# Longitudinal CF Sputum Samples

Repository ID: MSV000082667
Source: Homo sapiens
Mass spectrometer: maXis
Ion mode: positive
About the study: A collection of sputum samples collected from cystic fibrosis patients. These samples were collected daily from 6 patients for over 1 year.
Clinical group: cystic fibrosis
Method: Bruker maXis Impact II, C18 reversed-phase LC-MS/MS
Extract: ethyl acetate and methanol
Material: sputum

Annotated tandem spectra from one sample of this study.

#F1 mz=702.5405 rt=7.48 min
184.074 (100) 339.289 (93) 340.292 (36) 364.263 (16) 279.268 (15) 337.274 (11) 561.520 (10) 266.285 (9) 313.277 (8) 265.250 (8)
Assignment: Ion formula C39H77NO7P+; adduct and structure open. Class: Glycerophospholipids. Confidence 1.00.
Peak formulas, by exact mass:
- 266.285 C18H36N+
- 279.268 C19H35O+
- 337.274 C21H37O3+
- 339.289 C21H39O3+

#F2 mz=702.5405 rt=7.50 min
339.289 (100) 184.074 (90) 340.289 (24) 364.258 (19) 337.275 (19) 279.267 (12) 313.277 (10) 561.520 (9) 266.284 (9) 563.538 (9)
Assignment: Ion formula C39H77NO7P+; adduct and structure open. Confidence 1.00.
Peak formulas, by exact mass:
- 266.284 C18H36N+
- 279.267 C19H35O+
- 337.275 C21H37O3+
- 339.289 C21H39O3+
- 563.538 C37H71O3+

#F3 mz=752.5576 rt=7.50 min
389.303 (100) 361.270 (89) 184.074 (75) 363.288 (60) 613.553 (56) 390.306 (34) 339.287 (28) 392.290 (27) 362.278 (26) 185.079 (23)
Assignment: Ion formula C43H79NO7P+; adduct and structure open. Confidence 0.99.
Peak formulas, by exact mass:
- 363.288 C23H39O3+
- 389.303 C25H41O3+
- 392.290 C20H43NO4P+
- 613.553 C41H73O3+

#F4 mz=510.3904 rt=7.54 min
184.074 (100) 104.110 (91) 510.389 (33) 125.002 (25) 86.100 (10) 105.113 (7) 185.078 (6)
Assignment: [M+H]+ of LPC O-18:0, C26H56NO6P; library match, given at the level the spectrum supports.

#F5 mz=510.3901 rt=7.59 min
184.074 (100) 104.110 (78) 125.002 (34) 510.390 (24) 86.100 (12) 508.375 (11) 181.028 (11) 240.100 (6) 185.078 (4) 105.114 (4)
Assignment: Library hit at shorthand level: LPC O-18:0 | C26H56NO6P | [M+H]+.
Peak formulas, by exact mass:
- 240.100 C8H19NO5P+
- 510.390 C26H57NO6P+ precursor

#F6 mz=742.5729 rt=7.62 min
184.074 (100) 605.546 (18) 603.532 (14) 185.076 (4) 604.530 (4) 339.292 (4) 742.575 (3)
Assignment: Level 3: PC O-34:3 | C42H80NO7P | [M+H]+. Sum composition; the individual chains are not resolved.
Peak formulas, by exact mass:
- 603.532 C39H71O4+
- 742.575 C42H81NO7P+ precursor

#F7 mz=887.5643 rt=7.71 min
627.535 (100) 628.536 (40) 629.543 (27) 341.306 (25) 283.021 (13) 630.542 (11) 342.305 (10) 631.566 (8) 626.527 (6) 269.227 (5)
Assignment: C47H84O13P+; most likely C47H83O13P as [M+H]+. No structure assigned. Class: Glycerophospholipids. Confidence 0.94.
Peak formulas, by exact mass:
- 269.227 C20H29+
- 283.021 C8H12O9P+
- 341.306 C21H41O3+
- 627.535 C41H71O4+
- 631.566 C41H75O4+

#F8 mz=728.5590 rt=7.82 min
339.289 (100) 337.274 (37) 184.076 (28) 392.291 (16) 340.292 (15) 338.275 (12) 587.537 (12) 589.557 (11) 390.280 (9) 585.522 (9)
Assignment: Ion formula C41H79NO7P+; adduct and structure open. Confidence 1.00.
Peak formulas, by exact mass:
- 337.274 C21H37O3+
- 339.289 C21H39O3+
- 390.280 C27H36NO+
- 392.291 C20H43NO4P+
- 585.522 C39H69O3+
- 587.537 C39H71O3+
- 589.557 C39H73O3+

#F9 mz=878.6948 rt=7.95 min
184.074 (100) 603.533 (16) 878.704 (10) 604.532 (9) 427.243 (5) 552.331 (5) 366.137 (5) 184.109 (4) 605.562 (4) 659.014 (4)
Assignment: Level 3: PC O-44:5 | C52H96NO7P | [M+H]+.
Peak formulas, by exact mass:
- 184.109 C6H19NO3P+
- 603.533 C39H71O4+
- 604.532 C38H70NO4+
- 878.704 C52H97NO7P+ precursor

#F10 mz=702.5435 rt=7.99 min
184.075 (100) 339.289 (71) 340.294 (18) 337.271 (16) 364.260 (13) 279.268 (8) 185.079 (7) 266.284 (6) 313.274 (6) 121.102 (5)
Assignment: Ion formula C39H77NO7P+; adduct and structure open. Class: Glycerophospholipids. Confidence 1.00.
Peak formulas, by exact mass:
- 121.102 C9H13+
- 266.284 C18H36N+
- 279.268 C19H35O+
- 313.274 C19H37O3+
- 339.289 C21H39O3+
- 364.260 C18H39NO4P+

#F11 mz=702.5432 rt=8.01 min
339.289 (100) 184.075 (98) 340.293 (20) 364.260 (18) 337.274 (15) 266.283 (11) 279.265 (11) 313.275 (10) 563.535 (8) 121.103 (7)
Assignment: Ion formula C39H77NO7P+; adduct and structure open. Confidence 1.00.
Peak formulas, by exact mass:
- 266.283 C18H36N+
- 313.275 C19H37O3+
- 337.274 C21H37O3+
- 339.289 C21H39O3+
- 364.260 C18H39NO4P+

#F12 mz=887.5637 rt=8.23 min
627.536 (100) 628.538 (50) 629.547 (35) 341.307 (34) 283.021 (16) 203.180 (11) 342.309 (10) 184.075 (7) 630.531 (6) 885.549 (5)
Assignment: C47H84O13P+; most likely C47H83O13P as [M+H]+. No structure assigned. Confidence 0.96.
Peak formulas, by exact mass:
- 203.180 C15H23+
- 283.021 C8H12O9P+
- 341.307 C21H41O3+
- 627.536 C41H71O4+
- 629.547 C41H73O4+

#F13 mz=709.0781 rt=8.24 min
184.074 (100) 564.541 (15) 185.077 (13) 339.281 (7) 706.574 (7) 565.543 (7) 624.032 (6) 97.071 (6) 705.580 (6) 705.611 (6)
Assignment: No annotation.

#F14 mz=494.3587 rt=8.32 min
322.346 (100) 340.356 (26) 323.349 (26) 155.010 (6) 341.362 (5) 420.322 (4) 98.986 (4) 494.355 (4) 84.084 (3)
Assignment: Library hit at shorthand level: LPE O-20:1 | C25H52NO6P | [M+H]+. Double-bond position and branching are not determined.
Peak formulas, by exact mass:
- 155.010 C3H8O5P+
- 322.346 C22H44N+
- 340.356 C22H46NO+
- 420.322 C22H47NO4P+ (C3H6O2 lost)
- 494.355 C25H53NO6P+ precursor

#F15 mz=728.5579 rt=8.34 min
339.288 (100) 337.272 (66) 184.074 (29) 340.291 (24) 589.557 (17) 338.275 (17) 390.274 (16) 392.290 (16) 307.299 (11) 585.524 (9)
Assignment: Ion formula C41H79NO7P+; adduct and structure open. Class: Glycerophospholipids. Confidence 1.00.
Peak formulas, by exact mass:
- 307.299 C21H39O+
- 337.272 C21H37O3+
- 339.288 C21H39O3+
- 390.274 C20H41NO4P+
- 392.290 C20H43NO4P+
- 585.524 C39H69O3+
- 589.557 C39H73O3+

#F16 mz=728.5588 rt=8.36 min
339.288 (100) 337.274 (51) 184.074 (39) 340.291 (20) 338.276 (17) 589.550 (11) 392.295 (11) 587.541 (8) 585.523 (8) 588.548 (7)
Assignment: Ion formula C41H79NO7P+; adduct and structure open. Class: Glycerophospholipids. Confidence 0.98.
Peak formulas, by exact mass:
- 337.274 C21H37O3+
- 339.288 C21H39O3+
- 585.523 C39H69O3+
- 587.541 C39H71O3+
- 588.548 C35H75NO3P+

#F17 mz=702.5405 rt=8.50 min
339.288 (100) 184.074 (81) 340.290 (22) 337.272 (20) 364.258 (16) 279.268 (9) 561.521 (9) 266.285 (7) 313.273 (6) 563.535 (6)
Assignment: Ion formula C39H77NO7P+; adduct and structure open. Class: Glycerophospholipids. Confidence 1.00.
Peak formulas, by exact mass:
- 266.285 C18H36N+
- 279.268 C19H35O+
- 313.273 C19H37O3+
- 337.272 C21H37O3+
- 339.288 C21H39O3+
- 561.521 C37H69O3+

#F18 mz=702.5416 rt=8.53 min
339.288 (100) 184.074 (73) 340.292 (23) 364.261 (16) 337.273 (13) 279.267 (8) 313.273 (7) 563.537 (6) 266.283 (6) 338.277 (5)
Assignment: Ion formula C39H77NO7P+; adduct and structure open. Confidence 1.00.
Peak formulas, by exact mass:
- 266.283 C18H36N+
- 279.267 C19H35O+
- 313.273 C19H37O3+
- 337.273 C21H37O3+
- 339.288 C21H39O3+
- 563.537 C37H71O3+

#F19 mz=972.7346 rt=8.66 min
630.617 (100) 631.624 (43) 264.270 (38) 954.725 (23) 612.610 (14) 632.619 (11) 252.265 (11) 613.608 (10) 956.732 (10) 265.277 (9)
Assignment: C54H102NO13+; most likely C54H101NO13 as [M+H]+. No structure assigned. Class: Sphingolipids. Confidence 0.95.
Peak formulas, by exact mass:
- 264.270 C18H34N+
- 612.610 C42H78NO+
- 630.617 C42H80NO2+
- 954.725 C54H100NO12+ (H2O lost)

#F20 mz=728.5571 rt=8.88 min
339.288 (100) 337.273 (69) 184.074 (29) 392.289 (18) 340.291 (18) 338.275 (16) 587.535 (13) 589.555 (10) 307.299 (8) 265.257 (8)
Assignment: Ion formula C41H79NO7P+; adduct and structure open. Confidence 1.00.
Peak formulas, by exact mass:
- 307.299 C21H39O+
- 337.273 C21H37O3+
- 339.288 C21H39O3+
- 589.555 C39H73O3+
